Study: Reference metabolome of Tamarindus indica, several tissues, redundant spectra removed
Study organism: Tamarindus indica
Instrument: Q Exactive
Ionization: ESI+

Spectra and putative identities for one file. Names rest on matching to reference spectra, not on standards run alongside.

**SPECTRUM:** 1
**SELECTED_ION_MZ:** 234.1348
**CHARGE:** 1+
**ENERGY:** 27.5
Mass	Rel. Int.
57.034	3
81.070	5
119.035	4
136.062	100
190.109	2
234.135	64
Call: The ion is C11H16N5O+. (p = 0.99).
Fragment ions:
  234.135 C11H16N5O+ precursor
  136.062 C5H6N5+ (loss of C6H10O)
  81.070 C6H9+

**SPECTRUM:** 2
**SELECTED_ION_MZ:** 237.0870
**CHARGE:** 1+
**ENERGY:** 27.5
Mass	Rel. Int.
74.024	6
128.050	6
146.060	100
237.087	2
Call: The ion is C11H13N2O4+. (p = 0.99).
Candidates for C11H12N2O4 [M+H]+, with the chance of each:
  3-(3-hydroxy-2-oxo-2,3-dihydro-1H-indol-3-yl)-alanine, NC(CC1(O)C(=O)Nc2ccccc21)C(=O)O: 0.34
  O=C(O)C(Cc1c[nH]c2ccc(O)cc12)NO: 0.06
  Formylkynurenine, NC(CC(=O)c1ccccc1NC=O)C(=O)O: 0.04
  something else: 0.56
Fragment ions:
  237.087 C11H13N2O4+ precursor
  146.060 C9H8NO+ (loss of C2H5NO3)
  128.050 C9H6N+
  74.024 C2H4NO2+

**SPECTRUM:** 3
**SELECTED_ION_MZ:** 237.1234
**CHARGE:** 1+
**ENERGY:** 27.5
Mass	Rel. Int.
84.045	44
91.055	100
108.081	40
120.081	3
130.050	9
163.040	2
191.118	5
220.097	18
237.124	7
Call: C12H17N2O3+; most likely C12H16N2O3 as [M+H]+. No structure assigned. Likely class: Carboxylic acids and derivatives. (p = 0.99).
Candidates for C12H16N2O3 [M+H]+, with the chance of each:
  2-amino-5-(benzylamino)-5-oxopentanoic acid, NC(CCC(=O)NCc1ccccc1)C(=O)O (in silico): 0.22
  something else: 0.78
Fragment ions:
  237.124 C12H17N2O3+ precursor
  220.097 C12H14NO3+ (loss of NH3)
  191.118 C11H15N2O+ (loss of CH2O2)
  130.050 C5H8NO3+
  108.081 C7H10N+
  91.055 C7H7+
  84.045 C4H6NO+

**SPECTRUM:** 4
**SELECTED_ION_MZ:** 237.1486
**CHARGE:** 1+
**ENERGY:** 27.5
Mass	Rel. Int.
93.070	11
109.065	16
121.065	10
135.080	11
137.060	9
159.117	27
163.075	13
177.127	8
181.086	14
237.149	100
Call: C14H21O3+; most likely C14H20O3 as [M+H]+. No structure assigned. (p = 0.86).
Fragment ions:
  237.149 C14H21O3+ precursor
  181.086 C10H13O3+ (loss of C4H8)
  177.127 C12H17O+ (loss of C2H4O2)
  163.075 C10H11O2+ (loss of C4H10O)
  159.117 C12H15+ (loss of C2H6O3)
  137.060 C8H9O2+
  135.080 C9H11O+
  121.065 C8H9O+
  109.065 C7H9O+
  93.070 C7H9+

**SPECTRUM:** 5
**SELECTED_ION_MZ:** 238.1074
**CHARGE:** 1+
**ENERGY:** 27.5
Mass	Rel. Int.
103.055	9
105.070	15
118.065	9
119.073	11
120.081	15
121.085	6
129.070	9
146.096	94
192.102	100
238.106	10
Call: Level 3: C12H15NO4 | [M+H]+ | CC(NC(Cc1ccccc1)C(=O)O)C(=O)O or isomer.
Fragment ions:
  238.106 C12H16NO4+ precursor
  192.102 C11H14NO2+ (loss of CH2O2)
  146.096 C10H12N+ (loss of C2H4O4)
  120.081 C8H10N+
  119.073 C8H9N+•
  118.065 C8H8N+
  105.070 C8H9+
  103.055 C8H7+

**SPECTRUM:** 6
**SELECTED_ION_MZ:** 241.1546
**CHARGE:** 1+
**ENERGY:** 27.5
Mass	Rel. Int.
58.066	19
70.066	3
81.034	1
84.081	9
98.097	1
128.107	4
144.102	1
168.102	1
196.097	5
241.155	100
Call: The ion is C12H21N2O3+. Likely class: Carboxylic acids and derivatives. (p = 1.00).
Candidates, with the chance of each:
  N,N-dimethyl-prolyl-proline, C[N+]1(C)CCCC1C(=O)N1CCCC1C(=O)O as [M]+: 0.30
  CN(C)CCC=CC(=O)N1CCCC1C(=O)O as [M+H]+ (in silico): 0.03
  something else: 0.67
Fragment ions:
  241.155 C12H21N2O3+ precursor
  196.097 C10H14NO3+ (loss of C2H7N)
  168.102 C9H14NO2+ (loss of C3H7NO)
  144.102 C7H14NO2+ (loss of C5H7NO)
  128.107 C7H14NO+
  98.097 C6H12N+
  84.081 C5H10N+
  70.066 C4H8N+
  58.066 C3H8N+

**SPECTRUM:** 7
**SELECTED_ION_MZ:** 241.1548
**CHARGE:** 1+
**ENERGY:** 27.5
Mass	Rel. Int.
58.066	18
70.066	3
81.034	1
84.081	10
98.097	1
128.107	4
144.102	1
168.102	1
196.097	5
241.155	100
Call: The ion is C12H21N2O3+. (p = 1.00).
Candidates, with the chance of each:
  N,N-dimethyl-prolyl-proline, C[N+]1(C)CCCC1C(=O)N1CCCC1C(=O)O as [M]+: 0.30
  CN(C)CCC=CC(=O)N1CCCC1C(=O)O as [M+H]+ (in silico): 0.03
  something else: 0.67
Fragment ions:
  241.155 C12H21N2O3+ precursor
  196.097 C10H14NO3+ (loss of C2H7N)
  168.102 C9H14NO2+ (loss of C3H7NO)
  144.102 C7H14NO2+ (loss of C5H7NO)
  128.107 C7H14NO+
  98.097 C6H12N+
  84.081 C5H10N+
  70.066 C4H8N+
  58.066 C3H8N+

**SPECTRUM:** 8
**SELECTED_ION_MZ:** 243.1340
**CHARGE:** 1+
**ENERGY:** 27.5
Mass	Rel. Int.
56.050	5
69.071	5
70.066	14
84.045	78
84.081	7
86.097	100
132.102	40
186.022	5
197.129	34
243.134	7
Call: The ion is C11H19N2O4+. (p = 1.00).
Fragment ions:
  243.134 C11H19N2O4+ precursor
  197.129 C10H17N2O2+ (loss of CH2O2)
  132.102 C6H14NO2+
  86.097 C5H12N+
  84.081 C5H10N+
  84.045 C4H6NO+
  70.066 C4H8N+
  69.071 C5H9+
  56.050 C3H6N+

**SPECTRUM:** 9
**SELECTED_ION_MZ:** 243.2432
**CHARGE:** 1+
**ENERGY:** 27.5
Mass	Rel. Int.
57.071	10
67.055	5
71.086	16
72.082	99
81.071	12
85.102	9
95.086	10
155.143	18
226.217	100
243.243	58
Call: C14H31N2O+; most likely C14H30N2O as [M+H]+. No structure assigned. (p = 0.98).
Candidates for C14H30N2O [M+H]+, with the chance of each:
  N-(4-aminobutyl)decanamide, CCCCCCCCCC(=O)NCCCCN (in silico): 0.12
  something else: 0.88
Fragment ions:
  243.243 C14H31N2O+ precursor
  226.217 C14H28NO+ (loss of NH3)
  155.143 C10H19O+ (loss of C4H12N2)
  95.086 C7H11+
  85.102 C6H13+
  81.071 C6H9+
  72.082 C4H10N+
  71.086 C5H11+
  67.055 C5H7+
  57.071 C4H9+

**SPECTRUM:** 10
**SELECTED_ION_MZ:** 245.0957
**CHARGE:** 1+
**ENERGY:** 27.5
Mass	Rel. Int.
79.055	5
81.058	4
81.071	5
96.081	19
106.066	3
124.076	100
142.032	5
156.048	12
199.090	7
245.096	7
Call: C10H17N2O3S+; most likely C10H16N2O3S as [M+H]+. No structure assigned. (p = 0.86).
Candidates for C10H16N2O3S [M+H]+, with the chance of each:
  NC(CSC1CC(=O)N2CCCC12)C(=O)O (in silico): 0.16
  CCC(C)(O)C(=CC#N)SCC(N)C(=O)O: 0.03
  something else: 0.81
Fragment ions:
  245.096 C10H17N2O3S+ precursor
  199.090 C9H15N2OS+ (loss of CH2O2)
  156.048 C7H10NOS+ (loss of C3H7NO2)
  142.032 C6H8NOS+
  124.076 C7H10NO+
  96.081 C6H10N+
  81.071 C6H9+
  79.055 C6H7+

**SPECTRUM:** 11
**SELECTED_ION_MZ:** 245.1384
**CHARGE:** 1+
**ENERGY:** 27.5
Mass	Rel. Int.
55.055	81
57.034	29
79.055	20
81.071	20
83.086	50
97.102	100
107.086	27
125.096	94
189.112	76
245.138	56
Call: The ion is C12H21O5+. (p = 1.00).
Fragment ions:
  245.138 C12H21O5+ precursor
  189.112 C9H17O4+ (loss of C3H4O)
  125.096 C8H13O+
  107.086 C8H11+
  97.102 C7H13+
  83.086 C6H11+
  81.071 C6H9+
  79.055 C6H7+
  57.034 C3H5O+
  55.055 C4H7+

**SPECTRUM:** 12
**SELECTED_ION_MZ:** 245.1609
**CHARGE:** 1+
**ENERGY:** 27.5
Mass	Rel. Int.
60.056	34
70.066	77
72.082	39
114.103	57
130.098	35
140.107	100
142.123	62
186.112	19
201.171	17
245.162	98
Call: C10H21N4O3+; most likely C10H20N4O3 as [M+H]+. No structure assigned. (p = 0.95).
Candidates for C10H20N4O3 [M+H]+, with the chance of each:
  CC(=O)C(C)NC(CCCN=C(N)N)C(=O)O: 0.29
  something else: 0.71
Fragment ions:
  245.162 C10H21N4O3+ precursor
  201.171 C9H21N4O+ (loss of CO2)
  186.112 C9H16NO3+ (loss of CH5N3)
  142.123 C8H16NO+
  140.107 C8H14NO+
  130.098 C5H12N3O+
  114.103 C5H12N3+
  72.082 C4H10N+
  70.066 C4H8N+

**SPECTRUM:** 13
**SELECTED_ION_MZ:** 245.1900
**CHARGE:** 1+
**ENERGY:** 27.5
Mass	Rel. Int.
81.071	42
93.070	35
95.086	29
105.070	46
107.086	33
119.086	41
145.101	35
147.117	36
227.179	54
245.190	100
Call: The ion is C17H25O+. (p = 1.00).
Fragment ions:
  245.190 C17H25O+ precursor
  227.179 C17H23+ (loss of H2O)
  147.117 C11H15+ (loss of C6H10O)
  145.101 C11H13+
  119.086 C9H11+
  107.086 C8H11+
  105.070 C8H9+
  95.086 C7H11+
  93.070 C7H9+
  81.071 C6H9+

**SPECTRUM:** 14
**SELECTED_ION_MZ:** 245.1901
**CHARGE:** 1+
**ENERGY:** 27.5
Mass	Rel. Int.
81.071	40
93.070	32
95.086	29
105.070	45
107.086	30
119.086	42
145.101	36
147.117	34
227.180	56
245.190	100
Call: The ion is C17H25O+. (p = 1.00).
Fragment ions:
  245.190 C17H25O+ precursor
  227.180 C17H23+ (loss of H2O)
  147.117 C11H15+ (loss of C6H10O)
  145.101 C11H13+
  119.086 C9H11+
  107.086 C8H11+
  105.070 C8H9+
  95.086 C7H11+
  93.070 C7H9+
  81.071 C6H9+

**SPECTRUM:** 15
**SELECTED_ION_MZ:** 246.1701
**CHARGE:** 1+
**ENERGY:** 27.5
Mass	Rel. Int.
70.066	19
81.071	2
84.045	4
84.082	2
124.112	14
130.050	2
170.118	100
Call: The ion is C12H24NO4+. (p = 1.00).
Fragment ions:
  170.118 C9H16NO2+ (loss of C3H8O2)
  124.112 C8H14N+
  70.066 C4H8N+

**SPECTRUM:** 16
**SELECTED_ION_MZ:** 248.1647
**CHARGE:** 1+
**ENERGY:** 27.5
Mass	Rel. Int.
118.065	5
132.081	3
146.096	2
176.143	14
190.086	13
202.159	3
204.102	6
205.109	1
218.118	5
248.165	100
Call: C15H22NO2+; most likely C15H21NO2 as [M+H]+. No structure assigned. (p = 0.93).
Fragment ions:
  248.165 C15H22NO2+ precursor
  218.118 C13H16NO2+ (loss of C2H6)
  205.109 C12H15NO2+•
  204.102 C12H14NO2+ (loss of C3H8)
  202.159 C14H20N+ (loss of CH2O2)
  190.086 C11H12NO2+ (loss of C4H10)
  176.143 C12H18N+ (loss of C3H4O2)
  146.096 C10H12N+
  132.081 C9H10N+
  118.065 C8H8N+

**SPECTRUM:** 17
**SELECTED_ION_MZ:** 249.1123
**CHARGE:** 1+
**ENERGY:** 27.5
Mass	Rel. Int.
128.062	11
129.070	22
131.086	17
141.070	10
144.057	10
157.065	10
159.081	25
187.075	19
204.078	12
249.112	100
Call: The ion is C14H17O4+. (p = 1.00).
Fragment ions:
  249.112 C14H17O4+ precursor
  204.078 C12H12O3+•
  187.075 C12H11O2+ (loss of C2H6O2)
  159.081 C11H11O+ (loss of C3H6O3)
  157.065 C11H9O+ (loss of C3H8O3)
  144.057 C10H8O+•
  141.070 C11H9+
  131.086 C10H11+
  129.070 C10H9+
  128.062 C10H8+•

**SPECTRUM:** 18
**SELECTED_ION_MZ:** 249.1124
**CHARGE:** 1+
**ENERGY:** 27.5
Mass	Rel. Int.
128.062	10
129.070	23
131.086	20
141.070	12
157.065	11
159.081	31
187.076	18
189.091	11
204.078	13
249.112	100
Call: The ion is C14H17O4+. (p = 1.00).
Fragment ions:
  249.112 C14H17O4+ precursor
  204.078 C12H12O3+•
  189.091 C12H13O2+ (loss of C2H4O2)
  187.076 C12H11O2+ (loss of C2H6O2)
  159.081 C11H11O+ (loss of C3H6O3)
  157.065 C11H9O+ (loss of C3H8O3)
  141.070 C11H9+
  131.086 C10H11+
  129.070 C10H9+
  128.062 C10H8+•

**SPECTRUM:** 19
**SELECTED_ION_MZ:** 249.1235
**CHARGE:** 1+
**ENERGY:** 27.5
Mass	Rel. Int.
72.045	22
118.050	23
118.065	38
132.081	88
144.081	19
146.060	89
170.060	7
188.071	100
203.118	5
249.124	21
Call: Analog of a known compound (CC(NC(Cc1c[nH]c2ccccc12)C(=O)O)C(O)O); mass difference -30.0106, -CH2O. So [M+H]+ of C13H16N2O3. Treat the relationship as a lead only.
Fragment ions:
  249.124 C13H17N2O3+ precursor
  203.118 C12H15N2O+ (loss of CH2O2)
  188.071 C11H10NO2+ (loss of C2H7NO)
  170.060 C11H8NO+ (loss of C2H9NO2)
  146.060 C9H8NO+
  144.081 C10H10N+
  132.081 C9H10N+
  118.065 C8H8N+
  118.050 C4H8NO3+
  72.045 C3H6NO+

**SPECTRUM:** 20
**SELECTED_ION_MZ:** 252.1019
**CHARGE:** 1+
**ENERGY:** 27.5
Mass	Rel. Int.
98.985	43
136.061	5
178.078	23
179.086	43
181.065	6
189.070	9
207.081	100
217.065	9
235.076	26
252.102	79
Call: The ion is C16H14NO2+. (p = 1.00).
Fragment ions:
  252.102 C16H14NO2+ precursor
  235.076 C16H11O2+ (loss of NH3)
  217.065 C16H9O+ (loss of H2O + NH3)
  207.081 C15H11O+ (loss of CH3NO)
  189.070 C15H9+ (loss of CH5NO2)
  181.065 C13H9O+ (loss of C3H5NO)
  179.086 C14H11+ (loss of C2H3NO2)
  178.078 C14H10+•

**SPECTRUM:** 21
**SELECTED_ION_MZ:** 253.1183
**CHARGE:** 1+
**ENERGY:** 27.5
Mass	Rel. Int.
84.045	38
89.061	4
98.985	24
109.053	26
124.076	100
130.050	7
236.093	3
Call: C12H17N2O4+; most likely C12H16N2O4 as [M+H]+. No structure assigned. Likely class: Carboxylic acids and derivatives. (p = 1.00).
Candidates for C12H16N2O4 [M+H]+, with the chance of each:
  COc1ccccc1NC(=O)CCC(N)C(=O)O (in silico): 0.19
  something else: 0.81
Fragment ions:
  130.050 C5H8NO3+
  124.076 C7H10NO+
  109.053 C6H7NO+•
  89.061 C4H9O2+
  84.045 C4H6NO+

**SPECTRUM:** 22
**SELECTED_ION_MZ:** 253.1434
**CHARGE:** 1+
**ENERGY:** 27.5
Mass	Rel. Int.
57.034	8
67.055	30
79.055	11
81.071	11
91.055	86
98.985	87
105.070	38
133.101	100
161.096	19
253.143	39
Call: The ion is C14H21O4+. (p = 0.99).
Fragment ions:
  253.143 C14H21O4+ precursor
  161.096 C11H13O+ (loss of C3H8O3)
  133.101 C10H13+
  105.070 C8H9+
  91.055 C7H7+
  81.071 C6H9+
  79.055 C6H7+
  67.055 C5H7+
  57.034 C3H5O+

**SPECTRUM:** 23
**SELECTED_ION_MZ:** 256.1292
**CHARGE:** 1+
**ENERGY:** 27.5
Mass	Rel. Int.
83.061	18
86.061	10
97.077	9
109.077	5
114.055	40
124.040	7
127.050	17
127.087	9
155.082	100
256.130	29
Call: The ion is C11H18N3O4+. (p = 0.96).
Fragment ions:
  256.130 C11H18N3O4+ precursor
  155.082 C7H11N2O2+
  127.087 C6H11N2O+
  127.050 C5H7N2O2+
  124.040 C6H6NO2+
  114.055 C5H8NO2+
  109.077 C6H9N2+
  97.077 C5H9N2+
  86.061 C4H8NO+
  83.061 C4H7N2+

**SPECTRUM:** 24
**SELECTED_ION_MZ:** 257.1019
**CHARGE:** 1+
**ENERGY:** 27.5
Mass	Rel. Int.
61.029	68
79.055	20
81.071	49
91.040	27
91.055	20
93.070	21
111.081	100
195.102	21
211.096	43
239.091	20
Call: The ion is C12H17O6+. (p = 0.99).
Fragment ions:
  239.091 C12H15O5+ (loss of H2O)
  211.096 C11H15O4+ (loss of CH2O2)
  195.102 C11H15O3+ (loss of CH2O3)
  111.081 C7H11O+
  93.070 C7H9+
  91.055 C7H7+
  91.040 C3H7O3+
  81.071 C6H9+
  79.055 C6H7+
  61.029 C2H5O2+

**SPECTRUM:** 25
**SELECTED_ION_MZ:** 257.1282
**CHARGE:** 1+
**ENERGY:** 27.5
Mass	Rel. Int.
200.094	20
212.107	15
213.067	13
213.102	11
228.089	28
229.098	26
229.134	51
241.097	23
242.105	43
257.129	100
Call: The ion is C15H17N2O2+. (p = 1.00).
Fragment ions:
  257.129 C15H17N2O2+ precursor
  242.105 C14H14N2O2+•
  241.097 C14H13N2O2+ (loss of CH4)
  229.134 C14H17N2O+ (loss of CO)
  229.098 C13H13N2O2+ (loss of C2H4)
  228.089 C13H12N2O2+•
  213.102 C13H13N2O+ (loss of C2H4O)
  213.067 C12H9N2O2+ (loss of C3H8)
  212.107 C14H14NO+ (loss of CH3NO)
  200.094 C12H12N2O+•

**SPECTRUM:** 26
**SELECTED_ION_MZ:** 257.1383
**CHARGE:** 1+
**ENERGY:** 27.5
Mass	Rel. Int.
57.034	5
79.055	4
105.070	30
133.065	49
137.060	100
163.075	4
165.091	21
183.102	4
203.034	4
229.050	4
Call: C13H21O5+; most likely C13H20O5 as [M+H]+. No structure assigned. (p = 0.99).
Candidates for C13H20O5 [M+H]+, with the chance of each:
  2-[4-(3-Hydroxypropyl)-2-methoxyphenoxy]-1,3-propanediol, COc1cc(CCCO)ccc1OC(CO)CO: 0.50
  something else: 0.50
Fragment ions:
  165.091 C10H13O2+ (loss of C3H8O3)
  163.075 C10H11O2+ (loss of C3H10O3)
  137.060 C8H9O2+
  133.065 C9H9O+
  105.070 C8H9+
  79.055 C6H7+
  57.034 C3H5O+

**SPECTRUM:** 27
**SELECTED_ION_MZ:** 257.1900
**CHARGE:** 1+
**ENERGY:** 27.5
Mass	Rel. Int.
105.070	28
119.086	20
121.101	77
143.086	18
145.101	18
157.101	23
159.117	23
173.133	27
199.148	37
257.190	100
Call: The ion is C18H25O+. (p = 1.00).
Fragment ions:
  257.190 C18H25O+ precursor
  199.148 C15H19+ (loss of C3H6O)
  173.133 C13H17+ (loss of C5H8O)
  159.117 C12H15+ (loss of C6H10O)
  157.101 C12H13+
  145.101 C11H13+
  143.086 C11H11+
  121.101 C9H13+
  119.086 C9H11+
  105.070 C8H9+

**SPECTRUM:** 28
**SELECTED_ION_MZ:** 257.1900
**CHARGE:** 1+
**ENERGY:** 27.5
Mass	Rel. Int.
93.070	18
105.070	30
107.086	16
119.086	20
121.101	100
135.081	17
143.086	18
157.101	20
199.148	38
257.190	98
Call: The ion is C18H25O+. (p = 1.00).
Fragment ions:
  257.190 C18H25O+ precursor
  199.148 C15H19+ (loss of C3H6O)
  157.101 C12H13+
  143.086 C11H11+
  135.081 C9H11O+
  121.101 C9H13+
  119.086 C9H11+
  107.086 C8H11+
  105.070 C8H9+
  93.070 C7H9+

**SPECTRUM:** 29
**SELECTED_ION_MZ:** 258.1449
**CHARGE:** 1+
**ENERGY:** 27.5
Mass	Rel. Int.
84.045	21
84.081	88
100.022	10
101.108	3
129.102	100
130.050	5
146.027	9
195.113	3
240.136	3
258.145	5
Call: The ion is C11H20N3O4+. (p = 1.00).
Candidates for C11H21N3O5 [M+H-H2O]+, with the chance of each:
  gamma-Glutamyllysine, NCCCCC(NC(=O)CCC(N)C(=O)O)C(=O)O: 0.13
  something else: 0.87
Fragment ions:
  258.145 C11H20N3O4+ precursor
  130.050 C5H8NO3+
  129.102 C6H13N2O+
  84.081 C5H10N+
  84.045 C4H6NO+

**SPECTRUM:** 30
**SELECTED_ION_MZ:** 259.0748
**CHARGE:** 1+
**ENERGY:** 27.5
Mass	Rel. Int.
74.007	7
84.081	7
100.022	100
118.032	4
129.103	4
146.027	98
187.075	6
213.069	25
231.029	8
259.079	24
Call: The ion is C10H15N2O4S+. (p = 0.99).
Fragment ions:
  213.069 C9H13N2O2S+ (loss of CH2O2)
  146.027 C5H8NO2S+
  118.032 C4H8NOS+
  100.022 C4H6NS+
  84.081 C5H10N+
  74.007 C2H4NS+

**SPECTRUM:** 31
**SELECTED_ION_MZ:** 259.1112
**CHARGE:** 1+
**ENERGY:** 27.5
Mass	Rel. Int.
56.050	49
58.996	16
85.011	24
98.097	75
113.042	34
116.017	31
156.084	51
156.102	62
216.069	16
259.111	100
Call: C11H19N2O3S+; most likely C11H18N2O3S as [M+H]+. No structure assigned. (p = 0.91).
Fragment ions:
  259.111 C11H19N2O3S+ precursor
  216.069 C9H14NO3S+ (loss of C2H5N)
  156.102 C8H14NO2+
  156.084 C8H14NS+
  116.017 C4H6NOS+
  113.042 C6H9S+
  98.097 C6H12N+
  85.011 C4H5S+
  58.996 C2H3S+
  56.050 C3H6N+

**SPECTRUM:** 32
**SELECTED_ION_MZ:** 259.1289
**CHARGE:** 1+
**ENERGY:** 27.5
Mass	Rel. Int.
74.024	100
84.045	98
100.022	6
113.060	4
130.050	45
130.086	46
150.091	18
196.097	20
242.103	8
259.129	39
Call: C11H19N2O5+; most likely C11H18N2O5 as [M+H]+. No structure assigned. (p = 0.90).
Candidates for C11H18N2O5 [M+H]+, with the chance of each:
  C=C(C)CC(NC(=O)CCC(N)C(=O)O)C(=O)O (in silico): 0.12
  something else: 0.88
Fragment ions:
  259.129 C11H19N2O5+ precursor
  242.103 C11H16NO5+ (loss of NH3)
  196.097 C10H14NO3+ (loss of CH5NO2)
  150.091 C9H12NO+
  130.086 C6H12NO2+
  130.050 C5H8NO3+
  113.060 C6H9O2+
  84.045 C4H6NO+
  74.024 C2H4NO2+

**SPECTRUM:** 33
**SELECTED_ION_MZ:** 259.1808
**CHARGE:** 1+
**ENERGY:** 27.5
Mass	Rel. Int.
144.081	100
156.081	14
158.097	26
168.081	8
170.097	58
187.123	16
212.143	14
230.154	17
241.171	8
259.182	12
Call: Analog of C3:0 Tryptamine (CCC(=O)NCCc1c[nH]c2ccccc12); mass difference +42.0470, +C3H6. Likely C16H22N2O, observed as [M+H]+. The formula is firmer than the structure.
Fragment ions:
  259.182 C16H23N2O+ precursor
  241.171 C16H21N2+ (loss of H2O)
  230.154 C15H20NO+ (loss of CH3N)
  212.143 C15H18N+ (loss of CH5NO)
  187.123 C12H15N2+ (loss of C4H8O)
  170.097 C12H12N+ (loss of C4H11NO)
  158.097 C11H12N+
  156.081 C11H10N+
  144.081 C10H10N+

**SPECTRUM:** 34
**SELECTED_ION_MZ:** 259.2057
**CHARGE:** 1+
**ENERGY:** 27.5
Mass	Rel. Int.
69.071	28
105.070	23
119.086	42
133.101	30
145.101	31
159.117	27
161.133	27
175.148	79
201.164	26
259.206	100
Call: The ion is C18H27O+. Likely class: Prenol lipids. (p = 1.00).
Fragment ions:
  259.206 C18H27O+ precursor
  201.164 C15H21+ (loss of C3H6O)
  175.148 C13H19+ (loss of C5H8O)
  161.133 C12H17+ (loss of C6H10O)
  159.117 C12H15+
  145.101 C11H13+
  133.101 C10H13+
  119.086 C9H11+
  105.070 C8H9+
  69.071 C5H9+

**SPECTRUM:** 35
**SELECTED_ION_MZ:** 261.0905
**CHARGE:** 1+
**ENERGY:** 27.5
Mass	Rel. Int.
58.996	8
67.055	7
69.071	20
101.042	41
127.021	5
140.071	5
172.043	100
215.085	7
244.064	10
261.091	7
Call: C10H17N2O4S+; most likely C10H16N2O4S as [M+H]+. No structure assigned. (p = 0.98).
Fragment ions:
  261.091 C10H17N2O4S+ precursor
  244.064 C10H14NO4S+ (loss of NH3)
  215.085 C9H15N2O2S+ (loss of CH2O2)
  172.043 C7H10NO2S+ (loss of C3H7NO2)
  140.071 C7H10NO2+
  127.021 C6H7OS+
  101.042 C5H9S+
  69.071 C5H9+
  67.055 C5H7+
  58.996 C2H3S+

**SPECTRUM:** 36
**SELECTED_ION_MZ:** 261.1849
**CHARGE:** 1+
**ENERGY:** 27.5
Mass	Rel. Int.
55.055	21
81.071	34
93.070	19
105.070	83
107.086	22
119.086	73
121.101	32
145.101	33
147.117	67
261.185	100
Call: The ion is C17H25O2+. (p = 1.00).
Fragment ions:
  261.185 C17H25O2+ precursor
  147.117 C11H15+
  145.101 C11H13+
  121.101 C9H13+
  119.086 C9H11+
  107.086 C8H11+
  105.070 C8H9+
  93.070 C7H9+
  81.071 C6H9+
  55.055 C4H7+

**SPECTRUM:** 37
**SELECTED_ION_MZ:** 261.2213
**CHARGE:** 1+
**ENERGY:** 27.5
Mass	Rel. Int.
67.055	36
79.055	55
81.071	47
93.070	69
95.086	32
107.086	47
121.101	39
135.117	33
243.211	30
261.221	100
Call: The ion is C18H29O+. (p = 1.00).
Fragment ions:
  261.221 C18H29O+ precursor
  243.211 C18H27+ (loss of H2O)
  135.117 C10H15+
  121.101 C9H13+
  107.086 C8H11+
  95.086 C7H11+
  93.070 C7H9+
  81.071 C6H9+
  79.055 C6H7+
  67.055 C5H7+

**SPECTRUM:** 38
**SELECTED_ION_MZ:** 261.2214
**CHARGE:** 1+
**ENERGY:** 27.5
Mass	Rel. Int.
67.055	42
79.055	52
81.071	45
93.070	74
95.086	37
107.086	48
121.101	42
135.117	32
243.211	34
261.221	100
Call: The ion is C18H29O+. (p = 1.00).
Fragment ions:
  261.221 C18H29O+ precursor
  243.211 C18H27+ (loss of H2O)
  135.117 C10H15+
  121.101 C9H13+
  107.086 C8H11+
  95.086 C7H11+
  93.070 C7H9+
  81.071 C6H9+
  79.055 C6H7+
  67.055 C5H7+
